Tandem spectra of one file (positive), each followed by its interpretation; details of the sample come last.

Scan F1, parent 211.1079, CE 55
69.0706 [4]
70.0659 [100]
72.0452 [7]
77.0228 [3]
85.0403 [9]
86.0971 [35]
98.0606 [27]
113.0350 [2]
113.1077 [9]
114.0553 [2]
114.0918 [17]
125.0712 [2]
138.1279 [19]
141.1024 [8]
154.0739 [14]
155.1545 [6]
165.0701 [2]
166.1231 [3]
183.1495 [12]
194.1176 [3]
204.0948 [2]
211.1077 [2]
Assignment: C10H15N2O3+; most likely C10H14N2O3 as [M+H]+. No structure assigned. Class: Carboxylic acids and derivatives. RT = 134 s.
Structure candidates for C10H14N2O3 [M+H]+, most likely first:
Cyclic-Pro-hyp, O=C1C2CC(O)CN2C(=O)C2CCCN12 (22%)
other (78%)
Assigned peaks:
70.0659: C4H8N+ loss of C6H7NO3
72.0452: C3H6NO+ loss of C7H9NO2
85.0403: C3H5N2O+ loss of C7H10O2
86.0971: C5H12N+ loss of C5H3NO3
98.0606: C5H8NO+ loss of C5H7NO2
113.1077: C6H13N2+ loss of C4H2O3
114.0918: C6H12NO+ loss of C4H3NO2
141.1024: C7H13N2O+ loss of C3H2O2
154.0739: C7H10N2O2+•
211.1077: precursor

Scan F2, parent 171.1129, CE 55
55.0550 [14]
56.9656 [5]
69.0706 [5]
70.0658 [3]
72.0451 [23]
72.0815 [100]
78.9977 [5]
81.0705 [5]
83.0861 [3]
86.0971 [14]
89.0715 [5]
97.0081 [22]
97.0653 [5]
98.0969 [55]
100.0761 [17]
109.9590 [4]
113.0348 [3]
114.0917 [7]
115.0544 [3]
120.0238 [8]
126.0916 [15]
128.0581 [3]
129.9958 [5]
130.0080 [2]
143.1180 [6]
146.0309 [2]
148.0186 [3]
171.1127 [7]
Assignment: The ion is C8H15N2O2+. RT = 135 s.
Assigned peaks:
55.0550: C4H7+ loss of C4H8N2O2
69.0706: C5H9+ loss of C3H6N2O2
72.0451: C3H6NO+ loss of C5H9NO
72.0815: C4H10N+ loss of C4H5NO2
81.0705: C6H9+ loss of C2H6N2O2
86.0971: C5H12N+ loss of C3H3NO2
89.0715: C3H9N2O+ loss of C5H6O
97.0653: C6H9O+ loss of C2H6N2O
98.0969: C6H12N+ loss of C2H3NO2
100.0761: C5H10NO+ loss of C3H5NO
114.0917: C6H12NO+ loss of C2H3NO
126.0916: C7H12NO+ loss of CH3NO
143.1180: C7H15N2O+ loss of CO
171.1127: precursor

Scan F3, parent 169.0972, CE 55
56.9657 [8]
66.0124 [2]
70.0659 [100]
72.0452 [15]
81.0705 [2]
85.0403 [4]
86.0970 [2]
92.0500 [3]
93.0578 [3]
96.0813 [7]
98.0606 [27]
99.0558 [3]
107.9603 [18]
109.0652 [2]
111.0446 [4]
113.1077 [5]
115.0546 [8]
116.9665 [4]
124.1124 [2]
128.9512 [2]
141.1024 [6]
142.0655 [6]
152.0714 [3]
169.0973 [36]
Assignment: C8H13N2O2+; most likely C8H12N2O2 as [M+H]+. No structure assigned. RT = 135 s.
Structure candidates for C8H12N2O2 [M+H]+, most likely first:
Cyclo(-Ala-Pro), CC1N=C(O)C2CCCN2C1=O (49%)
3-methyl-6-prop-1-en-2-ylpiperazine-2,5-dione, C=C(C)C1NC(=O)C(C)NC1=O (9%)
3-cyclopropyl-6-methylpiperazine-2,5-dione, CC1NC(=O)C(C2CC2)NC1=O (6%)
3-methyl-6-prop-2-enylpiperazine-2,5-dione, C=CCC1NC(=O)C(C)NC1=O (3%)
other (33%)
Assigned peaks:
70.0659: C4H8N+ loss of C4H5NO2
72.0452: C3H6NO+ loss of C5H7NO
85.0403: C3H5N2O+ loss of C5H8O
96.0813: C6H10N+ loss of C2H3NO2
98.0606: C5H8NO+ loss of C3H5NO
111.0446: C6H7O2+ loss of C2H6N2
113.1077: C6H13N2+ loss of C2O2
141.1024: C7H13N2O+ loss of CO
169.0973: precursor

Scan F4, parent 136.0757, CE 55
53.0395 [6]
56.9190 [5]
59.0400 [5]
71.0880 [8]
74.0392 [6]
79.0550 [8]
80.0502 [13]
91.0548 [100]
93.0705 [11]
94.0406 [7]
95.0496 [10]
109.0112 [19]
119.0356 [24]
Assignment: The ion is C8H10NO+. RT = 154 s.
Assigned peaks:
53.0395: C4H5+ loss of C4H5NO
79.0550: C6H7+ loss of C2H3NO
80.0502: C5H6N+ loss of C3H4O
91.0548: C7H7+ loss of CH3NO
93.0705: C7H9+ loss of HNCO
95.0496: C6H7O+ loss of C2H3N

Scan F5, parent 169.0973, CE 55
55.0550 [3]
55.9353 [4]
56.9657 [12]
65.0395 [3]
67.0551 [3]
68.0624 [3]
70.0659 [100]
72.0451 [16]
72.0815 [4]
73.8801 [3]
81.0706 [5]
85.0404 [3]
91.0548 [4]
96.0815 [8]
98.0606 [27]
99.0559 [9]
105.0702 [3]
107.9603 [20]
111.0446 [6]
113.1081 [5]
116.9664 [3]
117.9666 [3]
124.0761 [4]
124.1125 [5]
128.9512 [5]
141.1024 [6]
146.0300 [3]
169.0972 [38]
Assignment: C8H13N2O2+; most likely C8H12N2O2 as [M+H]+. No structure assigned. RT = 157 s.
Structure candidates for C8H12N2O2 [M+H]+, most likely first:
Cyclo(-Ala-Pro), CC1N=C(O)C2CCCN2C1=O (49%)
3-methyl-6-prop-1-en-2-ylpiperazine-2,5-dione, C=C(C)C1NC(=O)C(C)NC1=O (9%)
3-cyclopropyl-6-methylpiperazine-2,5-dione, CC1NC(=O)C(C2CC2)NC1=O (6%)
3-methyl-6-prop-2-enylpiperazine-2,5-dione, C=CCC1NC(=O)C(C)NC1=O (3%)
other (33%)
Assigned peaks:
70.0659: C4H8N+ loss of C4H5NO2
72.0451: C3H6NO+ loss of C5H7NO
81.0706: C6H9+ loss of C2H4N2O2
91.0548: C7H7+ loss of CH6N2O2
96.0815: C6H10N+ loss of C2H3NO2
98.0606: C5H8NO+ loss of C3H5NO
99.0559: C4H7N2O+ loss of C4H6O
111.0446: C6H7O2+ loss of C2H6N2
113.1081: C6H13N2+ loss of C2O2
124.0761: C7H10NO+ loss of CH3NO
141.1024: C7H13N2O+ loss of CO
169.0972: precursor

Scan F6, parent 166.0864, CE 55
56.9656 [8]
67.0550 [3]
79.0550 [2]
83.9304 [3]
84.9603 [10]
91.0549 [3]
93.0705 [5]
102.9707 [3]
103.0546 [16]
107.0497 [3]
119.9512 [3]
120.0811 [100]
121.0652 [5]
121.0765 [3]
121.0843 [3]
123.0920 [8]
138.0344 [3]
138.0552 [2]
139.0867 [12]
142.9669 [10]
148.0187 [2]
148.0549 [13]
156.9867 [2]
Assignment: The ion is C9H12NO2+. RT = 174 s.
Structure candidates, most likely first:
Phenylalanine, NC(Cc1ccccc1)C(=O)O as [M+H]+ (10%)
Cinnamic acid, O=C(O)C=Cc1ccccc1 as [M+NH4]+ (10%)
other (80%)
Assigned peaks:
93.0705: C7H9+ loss of C2H3NO2
103.0546: C8H7+ loss of CH5NO2
120.0811: C8H10N+ loss of CH2O2
121.0652: C8H9O+ loss of CH3NO

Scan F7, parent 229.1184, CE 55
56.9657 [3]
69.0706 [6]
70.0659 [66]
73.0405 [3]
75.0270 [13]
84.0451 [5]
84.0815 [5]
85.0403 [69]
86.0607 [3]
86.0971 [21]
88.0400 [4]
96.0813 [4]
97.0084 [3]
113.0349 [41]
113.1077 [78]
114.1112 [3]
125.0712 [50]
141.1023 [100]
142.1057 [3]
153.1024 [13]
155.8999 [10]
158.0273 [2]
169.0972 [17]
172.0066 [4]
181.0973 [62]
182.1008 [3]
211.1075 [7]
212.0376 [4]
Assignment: C10H17N2O4+; most likely C10H16N2O4 as [M+H]+. No structure assigned. Class: Carboxylic acids and derivatives. RT = 180 s.
Assigned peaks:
69.0706: C5H9+ loss of C5H8N2O4
70.0659: C4H8N+ loss of C6H9NO4
84.0451: C4H6NO+ loss of C6H11NO3
84.0815: C5H10N+ loss of C5H7NO4
85.0403: C3H5N2O+ loss of C7H12O3
86.0971: C5H12N+ loss of C5H5NO4
88.0400: C3H6NO2+ loss of C7H11NO2
96.0813: C6H10N+ loss of C4H7NO4
113.0349: C4H5N2O2+ loss of C6H12O2
113.1077: C6H13N2+ loss of C4H4O4
125.0712: C6H9N2O+ loss of C4H8O3
141.1023: C7H13N2O+ loss of C3H4O3
153.1024: C8H13N2O+ loss of C2H4O3
169.0972: C8H13N2O2+ loss of C2H4O2
181.0973: C9H13N2O2+ loss of CH4O2

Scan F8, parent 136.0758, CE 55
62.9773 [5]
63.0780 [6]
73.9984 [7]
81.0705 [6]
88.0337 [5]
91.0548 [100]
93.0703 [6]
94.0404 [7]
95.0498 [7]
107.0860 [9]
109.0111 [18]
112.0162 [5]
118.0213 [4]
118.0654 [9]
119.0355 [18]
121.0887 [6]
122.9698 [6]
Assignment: The ion is C8H10NO+. RT = 185 s.
Assigned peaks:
81.0705: C6H9+ loss of C2HNO
91.0548: C7H7+ loss of CH3NO
93.0703: C7H9+ loss of HNCO
95.0498: C6H7O+ loss of C2H3N
118.0654: C8H8N+ loss of H2O

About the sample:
Species: Bacteroides thetaiotaomicron
Mass spectrometer: Thermo Q-Exactive HF
Study design: Stable isotope-resolved metabolomics of polyamine biosynthesis by gut microbes. Fecal microbes from healthy humans and mice, and single Bacteroides strains, were incubated anaerobically with 13C-labelled inulin. Human and mouse microbiomes are compared.
Treatment: 13C-labelled inulin tracer
Time: 24 h
Material: microbial cells
Strain: ATCC 29148
Method: Fmoc-derivatization-LC-HRMS
Dataset: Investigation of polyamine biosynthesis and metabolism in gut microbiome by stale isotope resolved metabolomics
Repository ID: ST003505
